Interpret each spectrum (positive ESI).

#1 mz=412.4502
156.174  8.4 (C10H22N+)
160.169  0.8 (C9H22NO+)
184.206  3.0 (C12H26N+)
212.237  16.9 (C14H30N+)
216.231  1.9 (C13H30NO+)
240.268  16.7 (C16H34N+)
244.263  1.8 (C15H34NO+)
268.299  3.1 (C18H38N+)
296.331  8.2 (C20H42N+)
300.326  1.1 (C19H42NO+)
340.393  1.2 (C23H50N+)
366.409  1.0 (C25H52N+)
394.440  7.3 (C27H56N+)
412.450  100.0 (C27H58NO+ (precursor))
-> C27H58NO+; most likely C27H57NO as [M+H]+. No structure assigned. Class: Organonitrogen compounds. Estimated probability 0.88. It comes off at 3270 s.

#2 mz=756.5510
184.072  100.0 (C9H12O4+•)
572.594  12.1
573.674  7.3
695.755  11.4
696.611  85.9
697.581  58.1
-> PC 34:3, C42H78NO8P, [M+H]+; phosphatidylcholine by its class-specific fragments. It comes off at 3236 s.

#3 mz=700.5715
184.072  31.1
252.268  8.1 (C17H34N+)
264.268  100.0 (C18H34N+)
282.277  11.1 (C18H36NO+)
520.508  6.9 (C34H66NO2+)
-> Level 3: HexCer 18:1;O2/16:0 | C40H77NO8 | [M+H]+. It comes off at 3224 s.

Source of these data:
Sample origin: Homo sapiens
MS platform: LTQ Orbitrap Velos
Preparation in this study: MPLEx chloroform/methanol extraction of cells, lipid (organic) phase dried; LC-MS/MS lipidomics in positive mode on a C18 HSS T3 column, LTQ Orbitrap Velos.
Time: 24 h
Material: primary lung fibroblasts
Method: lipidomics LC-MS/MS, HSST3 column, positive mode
Treatment: icMERS-CoV infection
Study: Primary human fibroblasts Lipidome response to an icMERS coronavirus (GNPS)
